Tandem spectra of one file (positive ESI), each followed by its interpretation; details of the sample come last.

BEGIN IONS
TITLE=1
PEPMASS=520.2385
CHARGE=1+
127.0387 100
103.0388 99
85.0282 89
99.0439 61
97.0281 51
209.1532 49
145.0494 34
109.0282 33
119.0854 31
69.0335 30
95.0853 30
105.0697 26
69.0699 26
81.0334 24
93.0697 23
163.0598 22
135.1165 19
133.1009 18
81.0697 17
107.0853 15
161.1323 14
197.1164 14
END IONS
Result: Ion formula probably C23H38NO12+. Confidence 0.90. CE 27.5.
Peak formulas, by exact mass: 69.0335 C4H5O+; 69.0699 C5H9+; 81.0334 C5H5O+; 81.0697 C6H9+; 85.0282 C4H5O2+; 93.0697 C7H9+; 95.0853 C7H11+; 97.0281 C5H5O2+; 99.0439 C5H7O2+; 103.0388 C4H7O3+; 105.0697 C8H9+; 107.0853 C8H11+; 109.0282 C6H5O2+; 119.0854 C9H11+; 127.0387 C6H7O3+; 133.1009 C10H13+; 135.1165 C10H15+; 145.0494 C6H9O4+; 161.1323 C12H17+; 163.0598 C6H11O5+; 197.1164 C11H17O3+; 209.1532 C13H21O2+

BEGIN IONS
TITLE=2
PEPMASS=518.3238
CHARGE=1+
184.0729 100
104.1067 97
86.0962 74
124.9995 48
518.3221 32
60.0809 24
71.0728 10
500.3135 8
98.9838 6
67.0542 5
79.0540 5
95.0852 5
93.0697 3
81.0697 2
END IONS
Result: LPC 18:3, C26H48NO7P, [M+H]+; lysophosphatidylcholine by its class-specific fragments. CE 27.5.
Peak formulas, by exact mass: 60.0809 C3H10N+; 67.0542 C5H7+; 79.0540 C6H7+; 86.0962 C5H12N+; 95.0852 C7H11+; 98.9838 H4O4P+; 104.1067 C5H14NO+; 124.9995 C2H6O4P+; 184.0729 C5H15NO4P+; 500.3135 C26H47NO6P+; 518.3221 precursor

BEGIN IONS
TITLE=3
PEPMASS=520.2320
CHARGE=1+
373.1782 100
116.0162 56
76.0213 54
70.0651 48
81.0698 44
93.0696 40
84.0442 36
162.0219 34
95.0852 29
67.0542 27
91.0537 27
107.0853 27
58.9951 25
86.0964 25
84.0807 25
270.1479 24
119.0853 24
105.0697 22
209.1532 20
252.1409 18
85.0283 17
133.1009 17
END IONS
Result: C22H38N3O9S+; most likely C22H37N3O9S as [M+H]+. No structure assigned. Confidence 0.91. CE 27.5.
Peak formulas, by exact mass: 58.9951 C2H3S+; 67.0542 C5H7+; 70.0651 C4H8N+; 76.0213 C2H6NS+; 81.0698 C6H9+; 84.0442 C4H6NO+; 84.0807 C5H10N+; 85.0283 C4H5O2+; 86.0964 C5H12N+; 91.0537 C7H7+; 93.0696 C7H9+; 95.0852 C7H11+; 105.0697 C8H9+; 107.0853 C8H11+; 116.0162 C4H6NOS+; 119.0853 C9H11+; 133.1009 C10H13+; 162.0219 C5H8NO3S+; 209.1532 C13H21O2+; 252.1409 C14H22NOS+; 373.1782 C17H29N2O5S+

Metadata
Study organism: Manihot esculenta
Mass spectrometer: Q Exactive
Data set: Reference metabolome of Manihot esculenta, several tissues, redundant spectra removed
